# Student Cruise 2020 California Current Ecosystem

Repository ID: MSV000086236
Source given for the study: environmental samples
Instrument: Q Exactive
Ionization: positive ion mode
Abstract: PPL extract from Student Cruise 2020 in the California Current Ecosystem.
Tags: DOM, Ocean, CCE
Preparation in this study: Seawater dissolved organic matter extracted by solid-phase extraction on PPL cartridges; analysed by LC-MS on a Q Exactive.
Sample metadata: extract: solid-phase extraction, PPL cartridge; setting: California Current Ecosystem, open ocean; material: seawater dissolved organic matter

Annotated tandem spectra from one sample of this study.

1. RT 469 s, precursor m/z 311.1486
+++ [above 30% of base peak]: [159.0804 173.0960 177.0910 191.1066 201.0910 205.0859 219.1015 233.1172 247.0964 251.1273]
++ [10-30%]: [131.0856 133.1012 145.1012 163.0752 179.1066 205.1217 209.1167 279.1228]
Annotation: Ion C16H23O6+, likely [M+H]+ of C16H22O6; structure open.
Fragment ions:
- 131.0856 C10H11+
- 133.1012 C10H13+
- 145.1012 C11H13+
- 159.0804 C11H11O+
- 163.0752 C10H11O2+
- 173.0960 C12H13O+
- 177.0910 C11H13O2+
- 179.1066 C11H15O2+
- 191.1066 C12H15O2+
- 201.0910 C13H13O2+
- 205.0859 C12H13O3+
- 219.1015 C13H15O3+ loss of C3H8O3
- 233.1172 C14H17O3+ loss of C2H6O3
- 247.0964 C14H15O4+ loss of C2H8O2
- 279.1228 C15H19O5+ loss of CH4O
Ranked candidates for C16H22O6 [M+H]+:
- COC(=O)CCc1oc(CCCC(C)=O)c(C)c1C(=O)OC, p=15%
- trimethyl 6,7-dimethylidenecyclooctane-1,1,4-tricarboxylate, C=C1CC(C(=O)OC)CCC(C(=O)OC)(C(=O)OC)CC1=C, p=3%
- not listed, p=82%

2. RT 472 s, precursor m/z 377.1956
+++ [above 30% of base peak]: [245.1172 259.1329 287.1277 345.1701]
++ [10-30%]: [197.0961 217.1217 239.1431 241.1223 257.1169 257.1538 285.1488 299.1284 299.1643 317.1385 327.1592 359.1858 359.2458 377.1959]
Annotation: Ion C21H29O6+, likely [M+H]+ of C21H28O6; structure open.
Fragment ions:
- 197.0961 C14H13O+
- 239.1431 C17H19O+
- 241.1223 C16H17O2+
- 245.1172 C15H17O3+
- 257.1538 C17H21O2+
- 259.1329 C16H19O3+
- 285.1488 C18H21O3+ loss of C3H8O3
- 287.1277 C17H19O4+ loss of C4H10O2
- 299.1284 C18H19O4+ loss of C3H10O2
- 299.1643 C19H23O3+ loss of C2H6O3
- 317.1385 C18H21O5+ loss of C3H8O
- 327.1592 C20H23O4+ loss of CH6O2
- 345.1701 C20H25O5+ loss of CH4O
- 359.1858 C21H27O5+ loss of H2O
- 377.1959 C21H29O6+ (precursor)

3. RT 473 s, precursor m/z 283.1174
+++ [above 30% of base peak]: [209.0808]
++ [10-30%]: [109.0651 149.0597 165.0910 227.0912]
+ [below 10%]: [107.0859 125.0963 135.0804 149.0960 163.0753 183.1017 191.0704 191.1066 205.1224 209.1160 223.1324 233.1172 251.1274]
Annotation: Ion C14H19O6+, likely [M+H]+ of C14H18O6; structure open.
Fragment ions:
- 107.0859 C8H11+
- 109.0651 C7H9O+
- 125.0963 C8H13O+
- 135.0804 C9H11O+
- 149.0597 C9H9O2+
- 149.0960 C10H13O+
- 163.0753 C10H11O2+
- 165.0910 C10H13O2+
- 183.1017 C10H15O3+
- 191.0704 C11H11O3+ loss of C3H8O3
- 191.1066 C12H15O2+ loss of C2H4O4
- 205.1224 C13H17O2+ loss of CH2O4
- 209.0808 C11H13O4+ loss of C3H6O2
- 227.0912 C11H15O5+ loss of C3H4O

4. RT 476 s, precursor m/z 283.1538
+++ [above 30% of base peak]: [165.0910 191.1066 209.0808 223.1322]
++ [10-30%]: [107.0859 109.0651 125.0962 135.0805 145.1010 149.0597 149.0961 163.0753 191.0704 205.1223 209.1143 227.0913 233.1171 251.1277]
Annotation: Ion C15H23O5+, likely [M+H]+ of C15H22O5; structure open.
Fragment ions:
- 107.0859 C8H11+
- 109.0651 C7H9O+
- 125.0962 C8H13O+
- 135.0805 C9H11O+
- 145.1010 C11H13+
- 149.0597 C9H9O2+
- 149.0961 C10H13O+
- 163.0753 C10H11O2+
- 165.0910 C10H13O2+
- 191.1066 C12H15O2+ loss of C3H8O3
- 205.1223 C13H17O2+ loss of C2H6O3
- 209.0808 C11H13O4+ loss of C4H10O
- 227.0913 C11H15O5+ loss of C4H8
- 233.1171 C14H17O3+ loss of CH6O2
- 251.1277 C14H19O4+ loss of CH4O

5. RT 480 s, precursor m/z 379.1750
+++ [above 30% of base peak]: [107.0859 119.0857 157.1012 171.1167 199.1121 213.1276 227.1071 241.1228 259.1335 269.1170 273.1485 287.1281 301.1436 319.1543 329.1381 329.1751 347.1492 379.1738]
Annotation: No confident match or formula.

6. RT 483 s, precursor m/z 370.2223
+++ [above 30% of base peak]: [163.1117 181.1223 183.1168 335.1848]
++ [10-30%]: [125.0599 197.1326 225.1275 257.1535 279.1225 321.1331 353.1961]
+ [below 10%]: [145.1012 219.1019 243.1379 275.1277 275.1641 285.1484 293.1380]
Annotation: Ion C19H32NO6+, likely [M+NH4]+ of C19H28O6; structure open.
Fragment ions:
- 125.0599 C7H9O2+
- 145.1012 C11H13+
- 163.1117 C11H15O+
- 181.1223 C11H17O2+
- 183.1168 C14H15+
- 197.1326 C15H17+
- 225.1275 C16H17O+
- 243.1379 C16H19O2+
- 257.1535 C17H21O2+
- 275.1641 C17H23O3+ loss of C2H9NO3
- 285.1484 C18H21O3+ loss of CH11NO3
- 353.1961 C19H29O6+ loss of NH3

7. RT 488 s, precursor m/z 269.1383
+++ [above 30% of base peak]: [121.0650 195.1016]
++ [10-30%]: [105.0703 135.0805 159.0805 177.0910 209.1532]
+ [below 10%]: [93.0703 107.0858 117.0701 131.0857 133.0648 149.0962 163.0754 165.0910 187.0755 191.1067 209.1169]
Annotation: Ion C14H21O5+, likely [M+H]+ of C14H20O5; structure open.
Fragment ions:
- 93.0703 C7H9+
- 105.0703 C8H9+
- 107.0858 C8H11+
- 117.0701 C9H9+
- 121.0650 C8H9O+
- 131.0857 C10H11+
- 133.0648 C9H9O+
- 135.0805 C9H11O+
- 149.0962 C10H13O+
- 159.0805 C11H11O+
- 163.0754 C10H11O2+
- 165.0910 C10H13O2+
- 177.0910 C11H13O2+ loss of C3H8O3
- 187.0755 C12H11O2+ loss of C2H10O3
- 191.1067 C12H15O2+ loss of C2H6O3
- 195.1016 C11H15O3+ loss of C3H6O2

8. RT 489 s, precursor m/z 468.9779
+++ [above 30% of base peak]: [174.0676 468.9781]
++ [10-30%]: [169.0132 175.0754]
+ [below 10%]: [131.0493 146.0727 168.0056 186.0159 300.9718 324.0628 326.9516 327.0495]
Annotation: Unassigned.

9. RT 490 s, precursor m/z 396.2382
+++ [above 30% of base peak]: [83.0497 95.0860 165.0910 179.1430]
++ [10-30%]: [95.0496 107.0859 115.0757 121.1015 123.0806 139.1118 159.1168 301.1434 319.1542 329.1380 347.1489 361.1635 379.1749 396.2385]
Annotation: Ion C21H34NO6+, likely [M+NH4]+ of C21H30O6; structure open.
Fragment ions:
- 83.0497 C5H7O+
- 95.0496 C6H7O+
- 95.0860 C7H11+
- 107.0859 C8H11+
- 115.0757 C6H11O2+
- 121.1015 C9H13+
- 123.0806 C8H11O+
- 139.1118 C9H15O+
- 159.1168 C12H15+
- 165.0910 C10H13O2+
- 179.1430 C12H19O+
- 319.1542 C18H23O5+ loss of C3H11NO
- 396.2385 C21H34NO6+ (precursor)

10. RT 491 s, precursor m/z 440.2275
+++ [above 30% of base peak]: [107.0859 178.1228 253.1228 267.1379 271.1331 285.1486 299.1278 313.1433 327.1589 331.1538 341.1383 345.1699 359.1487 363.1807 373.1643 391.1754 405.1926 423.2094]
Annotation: The ion is C22H34NO8+.
Fragment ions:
- 107.0859 C8H11+
- 178.1228 C11H16NO+
- 345.1699 C20H25O5+ loss of C2H9NO3
- 363.1807 C20H27O6+ loss of C2H7NO2
- 391.1754 C21H27O7+ loss of CH7NO
- 405.1926 C22H29O7+ loss of H2O + NH3

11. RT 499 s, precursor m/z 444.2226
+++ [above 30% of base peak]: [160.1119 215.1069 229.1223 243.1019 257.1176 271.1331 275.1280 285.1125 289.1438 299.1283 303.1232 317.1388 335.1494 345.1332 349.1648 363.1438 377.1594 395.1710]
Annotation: The ion is C21H34NO9+.
Fragment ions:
- 160.1119 C11H14N+
- 215.1069 C14H15O2+
- 229.1223 C15H17O2+
- 243.1019 C15H15O3+
- 299.1283 C18H19O4+
- 317.1388 C18H21O5+
- 335.1494 C18H23O6+
- 349.1648 C19H25O6+ loss of C2H9NO3
- 395.1710 C20H27O8+ loss of CH7NO

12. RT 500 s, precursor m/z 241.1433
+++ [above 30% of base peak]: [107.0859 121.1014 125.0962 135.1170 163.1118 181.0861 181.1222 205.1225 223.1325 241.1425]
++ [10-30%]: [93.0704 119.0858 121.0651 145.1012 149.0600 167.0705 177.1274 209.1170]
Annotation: Unassigned.
